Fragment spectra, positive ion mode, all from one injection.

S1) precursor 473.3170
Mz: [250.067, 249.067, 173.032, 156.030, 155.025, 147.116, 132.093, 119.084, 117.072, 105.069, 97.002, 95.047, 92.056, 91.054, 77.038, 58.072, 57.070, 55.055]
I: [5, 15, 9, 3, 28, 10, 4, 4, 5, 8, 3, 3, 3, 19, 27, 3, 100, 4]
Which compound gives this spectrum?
Ion formula C29H46O3P+; adduct and structure open. Class: Benzene and substituted derivatives. (p = 0.98). RT = 3.1 min.
Peak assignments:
  147.116 = C11H15+
  119.084 = C9H11+
  105.069 = C8H9+
  91.054 = C7H7+
  77.038 = C6H5+
  57.070 = C4H9+

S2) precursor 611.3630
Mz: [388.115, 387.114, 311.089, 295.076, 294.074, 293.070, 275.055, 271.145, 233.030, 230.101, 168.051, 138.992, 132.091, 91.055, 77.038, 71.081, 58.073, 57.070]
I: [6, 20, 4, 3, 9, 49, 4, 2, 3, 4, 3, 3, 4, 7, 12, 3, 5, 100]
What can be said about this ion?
C40H52O3P+; most likely C40H51O3P as [M+H]+. No structure assigned. Class: Benzene and substituted derivatives. (p = 0.96). RT = 3.3 min.
Ranked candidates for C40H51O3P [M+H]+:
  CC(C)(C)c1ccc(OP(=O)(Oc2ccc(C(C)(C)C)cc2C(C)(C)C)c2ccc(-c3ccccc3)cc2)c(C(C)(C)C)c1 (7%)
  CC(C)(C)c1ccc(OP(Oc2ccccc2-c2ccccc2)Oc2ccc(C(C)(C)C)cc2C(C)(C)C)c(C(C)(C)C)c1 (in silico) (5%)
  CC(C)(C)c1ccc(OP(Oc2ccc(-c3ccccc3)cc2)Oc2ccc(C(C)(C)C)cc2C(C)(C)C)c(C(C)(C)C)c1 (in silico) (3%)
  none of these (85%)
Peak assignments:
  387.114 = C24H20O3P+
  91.055 = C7H7+
  77.038 = C6H5+
  57.070 = C4H9+

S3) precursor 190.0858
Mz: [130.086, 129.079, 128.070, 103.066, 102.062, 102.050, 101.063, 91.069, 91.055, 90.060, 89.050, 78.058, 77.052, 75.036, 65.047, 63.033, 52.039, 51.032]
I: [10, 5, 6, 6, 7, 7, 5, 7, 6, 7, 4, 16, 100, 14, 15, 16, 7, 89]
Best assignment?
Unassigned. RT = 1.7 min

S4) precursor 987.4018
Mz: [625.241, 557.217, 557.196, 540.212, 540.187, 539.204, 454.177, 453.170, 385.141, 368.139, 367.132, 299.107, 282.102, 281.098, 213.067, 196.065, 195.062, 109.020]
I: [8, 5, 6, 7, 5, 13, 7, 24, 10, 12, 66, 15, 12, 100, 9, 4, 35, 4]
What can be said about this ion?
C44H68NaO23+; most likely C44H68O23 as [M+Na]+. No structure assigned. Class: Carboxylic acids and derivatives. (p = 0.93). RT = 2.3 min.
Ranked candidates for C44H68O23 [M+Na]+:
  CC(O)CC(=O)OC(C)CC(=O)OC(C)CC(=O)OC(C)CC(=O)OC(C)CC(=O)OC(C)CC(=O)OC(C)CC(=O)OC(C)CC(=O)OC(C)CC(=O)OC(C)CC(=O)OC(C)CC(=O)O (in silico) (22%)
  none of these (78%)
Peak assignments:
  195.062 = C8H12NaO4+

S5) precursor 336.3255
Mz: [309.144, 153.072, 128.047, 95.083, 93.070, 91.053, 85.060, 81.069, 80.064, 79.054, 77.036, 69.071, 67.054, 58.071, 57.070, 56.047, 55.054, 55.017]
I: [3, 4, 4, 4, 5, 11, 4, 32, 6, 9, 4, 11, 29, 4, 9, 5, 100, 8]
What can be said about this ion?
Ion formula C22H42NO+; adduct and structure open. (p = 0.94). RT = 2.9 min.
Peak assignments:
  93.070 = C7H9+
  91.053 = C7H7+
  81.069 = C6H9+
  79.054 = C6H7+
  69.071 = C5H9+
  67.054 = C5H7+
  57.070 = C4H9+
  55.054 = C4H7+
  55.017 = C3H3O+

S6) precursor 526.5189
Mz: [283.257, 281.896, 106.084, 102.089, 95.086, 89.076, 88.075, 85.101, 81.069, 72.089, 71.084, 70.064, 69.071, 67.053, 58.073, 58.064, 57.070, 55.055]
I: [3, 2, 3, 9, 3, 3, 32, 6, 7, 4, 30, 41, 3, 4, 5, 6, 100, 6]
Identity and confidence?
Ion formula C33H68NO3+; adduct and structure open. (p = 0.96). RT = 3.3 min.
Peak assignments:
  85.101 = C6H13+
  81.069 = C6H9+
  71.084 = C5H11+
  57.070 = C4H9+
  55.055 = C4H7+

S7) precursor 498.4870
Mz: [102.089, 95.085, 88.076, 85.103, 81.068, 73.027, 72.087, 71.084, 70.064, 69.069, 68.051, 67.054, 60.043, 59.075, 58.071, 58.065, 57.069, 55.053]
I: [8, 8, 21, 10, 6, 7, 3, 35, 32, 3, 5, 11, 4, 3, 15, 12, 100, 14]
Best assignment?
Ion formula C31H64NO3+; adduct and structure open. (p = 0.93). RT = 2.7 min.
Peak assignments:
  95.085 = C7H11+
  81.068 = C6H9+
  73.027 = C3H5O2+
  71.084 = C5H11+
  67.054 = C5H7+
  57.069 = C4H9+
  55.053 = C4H7+

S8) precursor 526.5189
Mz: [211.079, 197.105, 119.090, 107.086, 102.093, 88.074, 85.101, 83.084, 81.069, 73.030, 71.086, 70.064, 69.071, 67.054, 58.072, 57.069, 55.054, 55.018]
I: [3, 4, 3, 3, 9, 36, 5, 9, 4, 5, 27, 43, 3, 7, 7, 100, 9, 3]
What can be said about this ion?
Ion formula C33H68NO3+; adduct and structure open. (p = 0.96). RT = 2.9 min.
Peak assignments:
  85.101 = C6H13+
  83.084 = C6H11+
  71.086 = C5H11+
  67.054 = C5H7+
  57.069 = C4H9+
  55.054 = C4H7+

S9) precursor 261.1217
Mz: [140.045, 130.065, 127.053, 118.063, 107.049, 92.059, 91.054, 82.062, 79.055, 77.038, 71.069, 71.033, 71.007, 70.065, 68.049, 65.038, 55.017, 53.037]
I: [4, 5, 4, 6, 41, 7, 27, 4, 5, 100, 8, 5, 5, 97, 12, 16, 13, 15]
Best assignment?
cyclo(tyrosyl-prolyl), O=C1NC(Cc2ccc(O)cc2)C(=O)N2CCCC12 or a close isomer (C14H16N2O3, [M+H]+). Class: Carboxylic acids and derivatives. (p = 0.91). RT = 1.0 min.
Ranked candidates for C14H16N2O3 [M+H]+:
  cyclo(tyrosyl-prolyl), O=C1NC(Cc2ccc(O)cc2)C(=O)N2CCCC12 (91%)
  none of these (9%)
Peak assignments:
  130.065 = C9H8N+
  118.063 = C8H8N+
  107.049 = C7H7O+
  91.054 = C7H7+
  79.055 = C6H7+
  77.038 = C6H5+
  70.065 = C4H8N+
  68.049 = C4H6N+
  65.038 = C5H5+
  55.017 = C3H3O+
  53.037 = C4H5+

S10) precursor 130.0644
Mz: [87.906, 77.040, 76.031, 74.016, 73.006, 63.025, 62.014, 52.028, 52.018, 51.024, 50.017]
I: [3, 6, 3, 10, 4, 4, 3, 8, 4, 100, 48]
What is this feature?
[M+H]+ of Quinoline (C9H7N); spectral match. c1ccc2ncccc2c1. Class: Organoheterocyclic compounds > Quinolines and derivatives. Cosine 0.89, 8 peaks. RT = 1.4 min.
Peak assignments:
  51.024 = C4H3+ loss of C5H5N

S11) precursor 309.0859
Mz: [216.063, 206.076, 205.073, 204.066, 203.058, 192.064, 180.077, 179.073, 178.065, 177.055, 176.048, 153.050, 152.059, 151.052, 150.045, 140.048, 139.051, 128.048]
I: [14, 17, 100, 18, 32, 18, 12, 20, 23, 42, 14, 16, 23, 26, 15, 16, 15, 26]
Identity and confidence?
C17H13N2O4+; most likely C17H12N2O4 as [M+H]+. No structure assigned. (p = 0.93). RT = 1.6 min.
Ranked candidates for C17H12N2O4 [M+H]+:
  Flazin, O=C(O)c1cc2c([nH]c3ccccc32)c(-c2ccc(CO)o2)n1 (36%)
  O=C(O)C(=Cc1c[nH]c2ncccc12)c1ccc2c(c1)OCO2 (4%)
  none of these (60%)
Peak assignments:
  216.063 = C12H10NO3+ loss of C5H3NO
  205.073 = C14H9N2+
  204.066 = C11H10NO3+
  178.065 = C13H8N+
  177.055 = C10H9O3+
  151.052 = C12H7+
  140.048 = C10H6N+
  139.051 = C6H7N2O2+
  128.048 = C9H6N+

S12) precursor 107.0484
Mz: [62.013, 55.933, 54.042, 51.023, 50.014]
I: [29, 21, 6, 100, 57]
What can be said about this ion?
Ion formula C7H7O+; adduct and structure open. (p = 0.96). RT = 1.8 min.
Peak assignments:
  51.023 = C4H3+ loss of C3H4O

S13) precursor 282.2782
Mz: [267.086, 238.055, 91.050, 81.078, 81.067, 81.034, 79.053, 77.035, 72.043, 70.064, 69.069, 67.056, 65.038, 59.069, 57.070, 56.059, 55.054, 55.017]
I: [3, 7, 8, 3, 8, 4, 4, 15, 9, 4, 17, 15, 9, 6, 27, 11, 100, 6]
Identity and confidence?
Ion formula C18H36NO+; adduct and structure open. Class: Fatty Acyls. (p = 1.00). RT = 3.0 min.
Peak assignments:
  81.034 = C5H5O+
  79.053 = C6H7+
  72.043 = C3H6NO+
  70.064 = C4H8N+
  69.069 = C5H9+
  65.038 = C5H5+
  57.070 = C4H9+
  55.054 = C4H7+
  55.017 = C3H3O+

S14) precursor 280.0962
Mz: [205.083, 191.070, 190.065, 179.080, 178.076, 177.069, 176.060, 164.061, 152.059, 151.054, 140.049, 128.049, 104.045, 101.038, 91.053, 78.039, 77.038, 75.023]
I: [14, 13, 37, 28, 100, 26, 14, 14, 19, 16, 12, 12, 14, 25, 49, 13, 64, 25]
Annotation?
C17H14NO3+; most likely C17H13NO3 as [M+H]+. No structure assigned. (p = 0.95). RT = 1.9 min.
Peak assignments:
  190.065 = C14H8N+ loss of C3H6O3
  177.069 = C14H9+
  151.054 = C12H7+
  140.049 = C10H6N+
  128.049 = C9H6N+
  101.038 = C8H5+
  91.053 = C7H7+
  77.038 = C6H5+

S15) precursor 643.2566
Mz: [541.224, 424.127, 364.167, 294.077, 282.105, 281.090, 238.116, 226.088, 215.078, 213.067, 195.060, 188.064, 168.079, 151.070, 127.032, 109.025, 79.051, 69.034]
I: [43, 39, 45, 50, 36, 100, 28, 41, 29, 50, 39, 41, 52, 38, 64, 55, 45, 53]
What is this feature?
Not annotated. RT = 2.0 min

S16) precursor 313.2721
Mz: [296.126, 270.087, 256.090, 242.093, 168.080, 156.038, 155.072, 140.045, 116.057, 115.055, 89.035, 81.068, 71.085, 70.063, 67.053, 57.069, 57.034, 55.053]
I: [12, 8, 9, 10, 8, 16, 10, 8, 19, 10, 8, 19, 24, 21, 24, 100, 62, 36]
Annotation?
Ion formula C19H37O3+; adduct and structure open. (p = 1.00). RT = 2.8 min.
Ranked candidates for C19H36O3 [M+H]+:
  Glycidyl Palmitate, CCCCCCCCCCCCCCCC(=O)OCC1CO1 (9%)
  none of these (91%)
Peak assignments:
  81.068 = C6H9+
  71.085 = C5H11+
  67.053 = C5H7+
  57.069 = C4H9+
  57.034 = C3H5O+
  55.053 = C4H7+

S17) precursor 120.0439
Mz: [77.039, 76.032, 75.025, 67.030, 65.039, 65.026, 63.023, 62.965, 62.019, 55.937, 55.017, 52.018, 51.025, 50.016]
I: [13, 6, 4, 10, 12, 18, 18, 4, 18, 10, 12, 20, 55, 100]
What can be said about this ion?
C7H6NO+; most likely C7H5NO as [M+H]+. No structure assigned. (p = 0.94). RT = 1.4 min.
Ranked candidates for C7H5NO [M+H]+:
  Anthranil, c1ccc2nocc2c1 (24%)
  Phenyl isocyanate, O=C=Nc1ccccc1 (12%)
  Benzisoxazole, c1ccc2oncc2c1 (8%)
  7-azabicyclo[4.2.0]octa-1,3,5-trien-8-one, O=C1Nc2ccccc21 (3%)
  none of these (53%)
Peak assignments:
  77.039 = C6H5+ loss of HNCO
  65.039 = C5H5+ loss of C2HNO
  63.023 = C5H3+ loss of C2H3NO
  55.017 = C3H3O+ loss of C4H3N

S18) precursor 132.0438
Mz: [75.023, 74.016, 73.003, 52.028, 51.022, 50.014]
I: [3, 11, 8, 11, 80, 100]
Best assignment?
Ion formula C8H6NO+; adduct and structure open. (p = 0.99). RT = 1.6 min.
Peak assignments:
  51.022 = C4H3+ loss of C4H3NO

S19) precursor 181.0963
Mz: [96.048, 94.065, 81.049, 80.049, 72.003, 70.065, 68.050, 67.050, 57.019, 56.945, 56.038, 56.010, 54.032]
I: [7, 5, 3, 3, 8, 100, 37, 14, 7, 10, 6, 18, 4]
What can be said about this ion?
Ion formula C9H13N2O2+; adduct and structure open. (p = 0.99). RT = 0.6 min.
Peak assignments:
  94.065 = C6H8N+ loss of C3H5NO2
  70.065 = C4H8N+
  68.050 = C4H6N+
  54.032 = C3H4N+

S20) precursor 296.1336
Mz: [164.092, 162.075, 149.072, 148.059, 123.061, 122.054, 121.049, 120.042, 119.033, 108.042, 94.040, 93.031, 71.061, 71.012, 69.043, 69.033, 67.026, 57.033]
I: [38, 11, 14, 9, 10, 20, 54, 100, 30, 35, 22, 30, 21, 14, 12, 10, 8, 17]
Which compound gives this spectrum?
Level 3: C12H17N5O4 | [M+H]+ | N6,N6-Dimethyladenosine or isomer | CN(C)c1ncnc2c1ncn2C1OC(CO)C(O)C1O. (Nucleosides, nucleotides, and analogues / Purine nucleosides). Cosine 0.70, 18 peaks. RT = 0.7 min.
Peak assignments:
  162.075 = C6H12NO4+
  149.072 = C8H9N2O+
  148.059 = C5H10NO4+
  119.033 = C4H7O4+
  94.040 = C4H4N3+
  71.061 = C3H7N2+
  71.012 = C3H3O2+
  69.043 = C3H5N2+
  57.033 = C3H5O+

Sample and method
Species: Antarctic bacteria
Instrument: Agilent QTOF
Medium: M2
Dataset: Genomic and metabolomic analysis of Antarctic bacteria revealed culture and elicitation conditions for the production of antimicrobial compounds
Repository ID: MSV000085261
